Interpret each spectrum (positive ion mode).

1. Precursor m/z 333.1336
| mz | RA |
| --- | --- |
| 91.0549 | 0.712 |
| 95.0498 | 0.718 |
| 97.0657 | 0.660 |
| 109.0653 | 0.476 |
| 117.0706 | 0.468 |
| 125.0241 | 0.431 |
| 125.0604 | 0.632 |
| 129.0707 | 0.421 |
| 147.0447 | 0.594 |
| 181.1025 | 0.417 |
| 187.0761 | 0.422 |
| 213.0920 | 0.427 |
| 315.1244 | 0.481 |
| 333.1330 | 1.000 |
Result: Composition C18H21O6+; not identified further. Confidence 0.97. It comes off at 4.1 min.
Peaks:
- 91.0549 = C7H7+
- 95.0498 = C6H7O+
- 97.0657 = C6H9O+
- 109.0653 = C7H9O+
- 117.0706 = C9H9+
- 125.0241 = C6H5O3+
- 125.0604 = C7H9O2+
- 129.0707 = C10H9+
- 147.0447 = C9H7O2+
- 181.1025 = C14H13+
- 187.0761 = C12H11O2+
- 213.0920 = C14H13O2+
- 315.1244 = C18H19O5+ (H2O lost)
- 333.1330 = C18H21O6+ precursor

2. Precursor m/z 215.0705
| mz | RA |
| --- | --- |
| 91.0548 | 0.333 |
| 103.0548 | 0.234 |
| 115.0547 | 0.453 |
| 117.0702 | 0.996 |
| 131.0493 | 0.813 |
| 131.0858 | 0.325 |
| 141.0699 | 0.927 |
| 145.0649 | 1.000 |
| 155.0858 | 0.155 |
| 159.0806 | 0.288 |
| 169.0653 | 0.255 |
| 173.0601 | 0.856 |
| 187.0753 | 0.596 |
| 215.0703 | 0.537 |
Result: Composition C13H11O3+; not identified further. Confidence 0.99. It comes off at 4.1 min.
Peaks:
- 91.0548 = C7H7+
- 103.0548 = C8H7+
- 115.0547 = C9H7+
- 117.0702 = C9H9+ (C4H2O3 lost)
- 131.0493 = C9H7O+ (C4H4O2 lost)
- 131.0858 = C10H11+ (C3O3 lost)
- 141.0699 = C11H9+ (C2H2O3 lost)
- 145.0649 = C10H9O+ (C3H2O2 lost)
- 159.0806 = C11H11O+ (C2O2 lost)
- 169.0653 = C12H9O+ (CH2O2 lost)
- 173.0601 = C11H9O2+ (C2H2O lost)
- 187.0753 = C12H11O2+ (CO lost)
- 215.0703 = C13H11O3+ precursor

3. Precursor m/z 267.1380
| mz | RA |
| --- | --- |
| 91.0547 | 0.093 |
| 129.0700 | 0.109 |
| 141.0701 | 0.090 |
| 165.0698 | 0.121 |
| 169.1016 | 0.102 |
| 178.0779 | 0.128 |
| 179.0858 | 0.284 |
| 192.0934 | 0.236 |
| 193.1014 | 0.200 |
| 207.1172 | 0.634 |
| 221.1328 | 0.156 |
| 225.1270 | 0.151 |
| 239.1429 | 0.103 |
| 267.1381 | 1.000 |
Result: Composition C18H19O2+; not identified further. Confidence 1.00. It comes off at 4.3 min.
Peaks:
- 91.0547 = C7H7+
- 129.0700 = C10H9+
- 141.0701 = C11H9+
- 165.0698 = C13H9+
- 169.1016 = C13H13+ (C5H6O2 lost)
- 178.0779 = C14H10+•
- 179.0858 = C14H11+ (C4H8O2 lost)
- 192.0934 = C15H12+•
- 193.1014 = C15H13+ (C3H6O2 lost)
- 207.1172 = C16H15+ (C2H4O2 lost)
- 221.1328 = C17H17+ (CH2O2 lost)
- 225.1270 = C16H17O+ (C2H2O lost)
- 239.1429 = C17H19O+ (CO lost)
- 267.1381 = C18H19O2+ precursor

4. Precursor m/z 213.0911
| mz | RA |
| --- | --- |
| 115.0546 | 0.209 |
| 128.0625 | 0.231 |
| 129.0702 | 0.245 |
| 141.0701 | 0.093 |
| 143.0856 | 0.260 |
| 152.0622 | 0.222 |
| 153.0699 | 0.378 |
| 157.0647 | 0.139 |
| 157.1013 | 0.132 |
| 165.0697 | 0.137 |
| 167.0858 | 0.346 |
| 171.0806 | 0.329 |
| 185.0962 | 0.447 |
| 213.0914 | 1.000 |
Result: Composition C14H13O2+; not identified further. Confidence 1.00. It comes off at 4.7 min.
Peaks:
- 115.0546 = C9H7+ (C5H6O2 lost)
- 128.0625 = C10H8+•
- 129.0702 = C10H9+ (C4H4O2 lost)
- 141.0701 = C11H9+ (C3H4O2 lost)
- 143.0856 = C11H11+ (C3H2O2 lost)
- 152.0622 = C12H8+•
- 153.0699 = C12H9+ (C2H4O2 lost)
- 157.0647 = C11H9O+ (C3H4O lost)
- 157.1013 = C12H13+ (C2O2 lost)
- 165.0697 = C13H9+ (CH4O2 lost)
- 167.0858 = C13H11+ (CH2O2 lost)
- 171.0806 = C12H11O+ (C2H2O lost)
- 185.0962 = C13H13O+ (CO lost)
- 213.0914 = C14H13O2+ precursor

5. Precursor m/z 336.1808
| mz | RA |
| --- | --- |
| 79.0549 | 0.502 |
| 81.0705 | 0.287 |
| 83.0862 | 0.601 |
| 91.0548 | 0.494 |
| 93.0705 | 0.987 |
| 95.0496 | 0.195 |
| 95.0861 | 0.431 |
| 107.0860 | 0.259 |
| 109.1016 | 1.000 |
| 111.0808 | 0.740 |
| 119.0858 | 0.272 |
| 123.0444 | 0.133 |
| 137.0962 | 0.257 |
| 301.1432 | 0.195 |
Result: C18H26NO5+; most likely C18H22O5 as [M+NH4]+. No structure assigned. Confidence 0.94. It comes off at 4.7 min.
Peaks:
- 79.0549 = C6H7+
- 81.0705 = C6H9+
- 83.0862 = C6H11+
- 91.0548 = C7H7+
- 93.0705 = C7H9+
- 95.0496 = C6H7O+
- 95.0861 = C7H11+
- 107.0860 = C8H11+
- 109.1016 = C8H13+
- 111.0808 = C7H11O+
- 119.0858 = C9H11+
- 123.0444 = C7H7O2+
- 137.0962 = C9H13O+
- 301.1432 = C18H21O4+ (H2O + NH3 lost)

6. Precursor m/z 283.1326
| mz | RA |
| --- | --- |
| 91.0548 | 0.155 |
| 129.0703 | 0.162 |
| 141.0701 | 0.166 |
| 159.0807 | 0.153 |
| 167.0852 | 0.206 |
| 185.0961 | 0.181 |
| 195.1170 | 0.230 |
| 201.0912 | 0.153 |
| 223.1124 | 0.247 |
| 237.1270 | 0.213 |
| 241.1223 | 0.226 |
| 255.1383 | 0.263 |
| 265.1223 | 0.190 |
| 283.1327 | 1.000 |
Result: Composition C18H19O3+; not identified further. Confidence 0.99. It comes off at 4.7 min.
Peaks:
- 91.0548 = C7H7+
- 129.0703 = C10H9+
- 141.0701 = C11H9+
- 159.0807 = C11H11O+
- 167.0852 = C13H11+
- 185.0961 = C13H13O+ (C5H6O2 lost)
- 195.1170 = C15H15+ (C3H4O3 lost)
- 201.0912 = C13H13O2+ (C5H6O lost)
- 223.1124 = C16H15O+ (C2H4O2 lost)
- 237.1270 = C17H17O+ (CH2O2 lost)
- 241.1223 = C16H17O2+ (C2H2O lost)
- 255.1383 = C17H19O2+ (CO lost)
- 265.1223 = C18H17O2+ (H2O lost)
- 283.1327 = C18H19O3+ precursor

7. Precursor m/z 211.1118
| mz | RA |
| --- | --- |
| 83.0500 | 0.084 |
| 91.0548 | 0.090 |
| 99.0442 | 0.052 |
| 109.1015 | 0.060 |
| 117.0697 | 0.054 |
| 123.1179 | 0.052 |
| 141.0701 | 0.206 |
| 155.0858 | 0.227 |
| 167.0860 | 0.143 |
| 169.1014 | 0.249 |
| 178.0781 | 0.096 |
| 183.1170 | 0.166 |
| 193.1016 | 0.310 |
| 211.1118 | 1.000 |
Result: Composition C15H15O+; not identified further. Confidence 1.00. It comes off at 5.2 min.
Peaks:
- 83.0500 = C5H7O+
- 91.0548 = C7H7+
- 117.0697 = C9H9+ (C6H6O lost)
- 141.0701 = C11H9+ (C4H6O lost)
- 155.0858 = C12H11+ (C3H4O lost)
- 167.0860 = C13H11+ (C2H4O lost)
- 169.1014 = C13H13+ (C2H2O lost)
- 178.0781 = C14H10+•
- 183.1170 = C14H15+ (CO lost)
- 193.1016 = C15H13+ (H2O lost)
- 211.1118 = C15H15O+ precursor

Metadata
Species: Stachytarpheta cayennensis
Instrument: Q Exactive
Method: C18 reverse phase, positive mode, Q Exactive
Latitude and longitude as deposited: 21.64 N, 158.07 W
Extract: methanol-water (4:1)
Material: plant
Data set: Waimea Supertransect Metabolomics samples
